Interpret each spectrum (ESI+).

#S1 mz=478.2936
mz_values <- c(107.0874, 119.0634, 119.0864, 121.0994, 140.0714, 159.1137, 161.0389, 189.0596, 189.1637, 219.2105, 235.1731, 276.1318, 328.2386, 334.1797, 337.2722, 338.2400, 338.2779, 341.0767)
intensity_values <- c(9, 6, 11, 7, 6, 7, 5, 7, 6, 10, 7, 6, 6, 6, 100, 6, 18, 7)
annotation <- c(NA, NA, "C9H11+", NA, "C7H10NO2+", NA, NA, NA, "C14H21+", "C16H27+", NA, NA, NA, "C15H29NO5P+", "C21H37O3+", NA, NA, NA)
What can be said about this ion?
lysophosphatidylethanolamine; LPE 18:2; C23H44NO7P; [M+H]+. The chain is known only by its carbons and double bonds. Retention 344 s.

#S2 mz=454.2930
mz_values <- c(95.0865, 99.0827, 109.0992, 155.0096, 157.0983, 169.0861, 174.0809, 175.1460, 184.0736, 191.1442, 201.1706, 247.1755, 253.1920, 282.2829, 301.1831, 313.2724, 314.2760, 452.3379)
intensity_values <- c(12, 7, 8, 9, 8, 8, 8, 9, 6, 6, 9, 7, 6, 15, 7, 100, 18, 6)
annotation <- c("C7H11+", NA, NA, "C3H8O5P+", NA, "C9H13O3+", NA, NA, "C5H15NO4P+", "C13H19O+", NA, NA, "C12H30O3P+", NA, NA, "C19H37O3+", NA, NA)
Identity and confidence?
Ion formula C21H45NO7P+; adduct and structure open. Class: Glycerophospholipids. Estimated probability 0.96. Retention 360 s.

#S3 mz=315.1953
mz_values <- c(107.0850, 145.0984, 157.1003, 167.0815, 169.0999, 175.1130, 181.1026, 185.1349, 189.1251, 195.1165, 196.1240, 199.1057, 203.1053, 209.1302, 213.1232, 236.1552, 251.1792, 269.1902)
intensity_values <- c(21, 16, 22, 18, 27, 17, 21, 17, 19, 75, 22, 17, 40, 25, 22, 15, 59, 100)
annotation <- c("C8H11+", NA, "C12H13+", NA, NA, "C12H15O+", "C14H13+", NA, NA, "C15H15+", "C15H16+•", NA, "C13H15O2+", NA, NA, "C18H20+•", "C19H23+ loss of CH2O2 + H2O", "C19H25O+ loss of CH2O2")
What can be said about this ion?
Ion formula C20H27O3+; adduct and structure open. Estimated probability 1.00. Retention 276 s.

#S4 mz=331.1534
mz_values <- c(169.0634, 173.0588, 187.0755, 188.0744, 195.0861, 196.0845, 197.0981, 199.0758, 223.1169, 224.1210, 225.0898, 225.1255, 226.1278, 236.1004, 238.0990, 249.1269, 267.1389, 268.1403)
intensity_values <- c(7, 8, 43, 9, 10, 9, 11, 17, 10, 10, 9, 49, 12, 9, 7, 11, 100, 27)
annotation <- c(NA, "C11H9O2+", "C12H11O2+", NA, NA, NA, NA, "C13H11O2+", NA, "C16H16O+•", "C15H13O2+", NA, NA, NA, NA, "C18H17O+ loss of CH6O4", "C18H19O2+ loss of CH2O2 + H2O", NA)
Identity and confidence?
C19H23O5+; most likely C19H22O5 as [M+H]+. No structure assigned. Estimated probability 0.95. Retention 214 s.

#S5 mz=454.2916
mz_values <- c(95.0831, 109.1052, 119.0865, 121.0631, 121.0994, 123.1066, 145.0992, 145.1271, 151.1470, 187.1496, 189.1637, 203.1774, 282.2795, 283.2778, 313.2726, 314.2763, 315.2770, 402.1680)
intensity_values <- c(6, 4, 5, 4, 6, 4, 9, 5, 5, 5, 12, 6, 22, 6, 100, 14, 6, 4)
annotation <- c(NA, NA, "C9H11+", NA, NA, NA, NA, NA, NA, "C14H19+", "C14H21+", NA, "C18H36NO+", NA, "C19H37O3+", NA, NA, NA)
Which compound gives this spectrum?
LPE 16:0, C21H44NO7P, [M+H]+; lysophosphatidylethanolamine by its class-specific fragments. The spectrum gives chain length, not branching or attachment site. Retention 359 s.

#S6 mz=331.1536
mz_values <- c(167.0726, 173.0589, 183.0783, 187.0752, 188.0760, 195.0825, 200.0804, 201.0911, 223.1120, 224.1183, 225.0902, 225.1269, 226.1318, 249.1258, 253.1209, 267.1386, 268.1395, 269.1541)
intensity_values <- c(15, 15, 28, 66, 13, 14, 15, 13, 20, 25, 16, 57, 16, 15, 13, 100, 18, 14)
annotation <- c(NA, "C11H9O2+", NA, "C12H11O2+", NA, NA, NA, "C13H13O2+", "C16H15O+", "C16H16O+•", "C15H13O2+", "C16H17O+", NA, "C18H17O+ loss of CH6O4", "C17H17O2+ loss of C2H6O3", "C18H19O2+ loss of CH2O2 + H2O", NA, "C18H21O2+ loss of CH2O3")
Best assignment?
C19H23O5+; most likely C19H22O5 as [M+H]+. No structure assigned. Estimated probability 0.93. Retention 216 s.

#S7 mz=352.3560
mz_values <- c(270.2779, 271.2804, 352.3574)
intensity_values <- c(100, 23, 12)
annotation <- c("C17H36NO+ loss of C6H10", NA, "C23H46NO+ precursor")
Identity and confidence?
C23H46NO+; most likely C23H45NO as [M+H]+. No structure assigned. Estimated probability 0.90. Retention 514 s.
Chance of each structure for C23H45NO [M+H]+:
  N-cyclohexylheptadecanamide, CCCCCCCCCCCCCCCCC(=O)NC1CCCCC1, p=0.25
  CCCCCCCCCCCCCCCC(=O)N(C)C1CCCCC1 (in silico), p=0.04
  other, p=0.71

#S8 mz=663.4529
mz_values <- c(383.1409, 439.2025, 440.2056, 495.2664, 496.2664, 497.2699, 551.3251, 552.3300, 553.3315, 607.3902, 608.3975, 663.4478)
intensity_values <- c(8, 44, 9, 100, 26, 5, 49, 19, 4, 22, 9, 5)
annotation <- c("C22H24O4P+", "C26H32O4P+", NA, "C30H40O4P+", NA, NA, "C34H48O4P+", NA, NA, "C38H56O4P+ loss of C4H8", NA, "C42H64O4P+ precursor")
What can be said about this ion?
Neutral formula C42H63O4P ([M+H]+); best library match Tris(2,4-di-tert-butylphenyl)phosphate, SMILES CC(C)(C)c1ccc(OP(=O)(Oc2ccc(C(C)(C)C)cc2C(C)(C)C)Oc2ccc(C(C)(C)C)cc2C(C)(C)C)c(C(C)(C)C)c1. Class: Organic phosphoric acids and derivatives. Retention 621 s.

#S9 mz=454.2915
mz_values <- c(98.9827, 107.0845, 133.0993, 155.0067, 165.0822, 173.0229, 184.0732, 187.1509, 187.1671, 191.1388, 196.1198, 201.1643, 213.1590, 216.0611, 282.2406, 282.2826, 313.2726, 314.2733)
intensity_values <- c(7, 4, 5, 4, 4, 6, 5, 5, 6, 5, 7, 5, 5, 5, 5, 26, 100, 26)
annotation <- c(NA, "C8H11+", NA, NA, NA, NA, NA, NA, NA, NA, NA, "C15H21+", NA, NA, NA, NA, "C19H37O3+", NA)
Annotation?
Level 3: LPE 16:0 | C21H44NO7P | [M+H]+. The spectrum gives chain length, not branching or attachment site. Retention 359 s.

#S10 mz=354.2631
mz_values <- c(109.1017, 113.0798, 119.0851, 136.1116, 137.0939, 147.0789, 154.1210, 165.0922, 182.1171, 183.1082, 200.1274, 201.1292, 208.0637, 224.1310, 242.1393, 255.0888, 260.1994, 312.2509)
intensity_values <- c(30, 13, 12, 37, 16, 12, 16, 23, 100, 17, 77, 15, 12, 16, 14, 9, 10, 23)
annotation <- c("C8H13+", NA, "C9H11+", "C9H14N+", NA, NA, NA, "C10H13O2+", "C10H16NO2+", NA, "C10H18NO3+", NA, NA, NA, "C12H20NO4+", NA, "C17H26NO+ loss of C3H10O3", NA)
Which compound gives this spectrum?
Ion formula C20H36NO4+; adduct and structure open. Estimated probability 0.97. Retention 368 s.

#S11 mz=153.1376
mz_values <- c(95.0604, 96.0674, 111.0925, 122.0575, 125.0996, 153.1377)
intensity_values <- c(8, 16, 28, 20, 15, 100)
annotation <- c("C5H7N2+ loss of C4H10", NA, "C6H11N2+ loss of C3H6", NA, NA, "C9H17N2+ precursor")
Which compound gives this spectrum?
Ion formula C9H17N2+; adduct and structure open. Estimated probability 0.93. Retention 731 s.

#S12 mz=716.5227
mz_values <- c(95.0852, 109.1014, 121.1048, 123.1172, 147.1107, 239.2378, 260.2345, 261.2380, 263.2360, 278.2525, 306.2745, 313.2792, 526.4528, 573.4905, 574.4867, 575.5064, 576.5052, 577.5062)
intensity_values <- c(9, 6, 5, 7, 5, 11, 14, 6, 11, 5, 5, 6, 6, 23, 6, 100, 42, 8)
annotation <- c("C7H11+", "C8H13+", NA, "C9H15+", NA, "C16H31O+", NA, NA, "C18H31O+", NA, NA, NA, NA, "C37H65O4+", "C36H64NO4+", "C37H67O4+", NA, NA)
What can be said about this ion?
Fragments are those of a phosphatidylethanolamine. Mass fits PE 34:2, C39H74NO8P, as [M+H]+. Retention 497 s.

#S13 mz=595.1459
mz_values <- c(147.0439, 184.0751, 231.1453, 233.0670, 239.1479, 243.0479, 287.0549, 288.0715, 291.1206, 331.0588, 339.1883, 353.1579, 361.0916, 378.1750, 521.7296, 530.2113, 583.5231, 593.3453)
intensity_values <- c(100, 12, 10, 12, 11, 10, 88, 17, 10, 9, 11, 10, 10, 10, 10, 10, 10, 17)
annotation <- c("C9H7O2+", NA, NA, "C9H13O7+", NA, NA, "C15H11O6+", NA, "C16H19O5+", "C20H11O5+", NA, NA, "C18H17O8+", NA, NA, NA, NA, NA)
Annotation?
Ion formula C30H27O13+; adduct and structure open. Class: Flavonoids. Estimated probability 0.92. Retention 238 s.

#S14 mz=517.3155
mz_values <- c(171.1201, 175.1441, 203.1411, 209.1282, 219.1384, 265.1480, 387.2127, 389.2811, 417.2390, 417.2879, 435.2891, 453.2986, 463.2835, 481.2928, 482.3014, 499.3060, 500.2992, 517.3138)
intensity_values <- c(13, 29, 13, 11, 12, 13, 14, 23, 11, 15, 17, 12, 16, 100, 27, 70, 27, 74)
annotation <- c(NA, NA, NA, NA, "C14H19O2+", NA, NA, NA, NA, "C22H41O7+", "C29H39O3+ loss of CH6O4", "C29H41O4+ loss of CH2O2 + H2O", "C30H39O4+ loss of 3 H2O", "C30H41O5+ loss of 2 H2O", "C30H42O5+•", "C30H43O6+ loss of H2O", NA, "C30H45O7+ precursor")
Annotation?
Ion formula C30H45O7+; adduct and structure open. Estimated probability 0.99. Retention 253 s.
Chance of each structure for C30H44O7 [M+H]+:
  Ganoderenic acid c, CC(=CC(=O)CC(C)C(=O)O)C1CC(O)C2(C)C3=C(C(=O)CC12C)C1(C)CCC(O)C(C)(C)C1CC3O, p=0.10
  Ganoderic acid B, CC(CC(=O)CC(C)C1CC(=O)C2(C)C3=C(C(=O)CC12C)C1(C)CCC(O)C(C)(C)C1CC3O)C(=O)O, p=0.06
  Ganoderic acid delta, CC(=CC(O)CC(C)C1CC(O)C2(C)C3=C(C(=O)CC12C)C1(C)CCC(=O)C(C)(C)C1CC3O)C(=O)O, p=0.05
  other, p=0.79

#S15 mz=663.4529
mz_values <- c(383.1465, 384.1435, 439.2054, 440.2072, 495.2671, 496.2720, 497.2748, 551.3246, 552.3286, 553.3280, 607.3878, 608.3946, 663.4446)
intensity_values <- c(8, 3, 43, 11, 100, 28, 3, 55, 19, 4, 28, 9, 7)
annotation <- c(NA, NA, "C26H32O4P+", NA, "C30H40O4P+", NA, NA, "C34H48O4P+", NA, NA, "C38H56O4P+ loss of C4H8", NA, NA)
Identity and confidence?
Putatively Tris(2,4-di-tert-butylphenyl)phosphate (C42H63O4P, [M+H]+): CC(C)(C)c1ccc(OP(=O)(Oc2ccc(C(C)(C)C)cc2C(C)(C)C)Oc2ccc(C(C)(C)C)cc2C(C)(C)C)c(C(C)(C)C)c1 No standard was run, so an isomer is possible. Compound class: Organic acids and derivatives / Organic phosphoric acids and derivatives. Retention 620 s.

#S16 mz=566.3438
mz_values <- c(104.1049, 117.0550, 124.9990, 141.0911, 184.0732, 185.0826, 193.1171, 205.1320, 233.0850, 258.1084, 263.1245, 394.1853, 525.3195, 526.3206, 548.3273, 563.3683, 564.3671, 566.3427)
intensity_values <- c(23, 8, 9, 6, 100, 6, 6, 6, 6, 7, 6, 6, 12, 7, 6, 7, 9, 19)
annotation <- c(NA, "C5H9O3+", "C2H6O4P+", "C8H13O2+", "C5H15NO4P+", NA, NA, NA, NA, "C8H21NO6P+", NA, NA, "C25H50O9P+ loss of C2H3N", NA, NA, NA, NA, "C27H53NO9P+ precursor")
Best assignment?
Ion formula C27H53NO9P+; adduct and structure open. Class: Glycerophospholipids. Estimated probability 0.98. Retention 300 s.

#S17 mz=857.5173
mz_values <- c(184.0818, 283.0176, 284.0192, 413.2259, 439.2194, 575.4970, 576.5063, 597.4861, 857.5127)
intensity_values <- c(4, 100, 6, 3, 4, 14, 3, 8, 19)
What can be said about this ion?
C43H79NaO13P+; most likely C43H79O13P as [M+Na]+. No structure assigned. Class: Glycerophospholipids. Estimated probability 0.93. Retention 732 s.

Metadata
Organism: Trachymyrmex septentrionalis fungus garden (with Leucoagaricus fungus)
Instrument: maXis
Extract: dichloromethane-methanol 2:1
Material: fungus garden
Setting: North Carolina (colony collection site)
Health: healthy
Method: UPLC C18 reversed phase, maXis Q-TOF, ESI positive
Latitude and longitude as deposited: 34.58 N, 78.45 W
Data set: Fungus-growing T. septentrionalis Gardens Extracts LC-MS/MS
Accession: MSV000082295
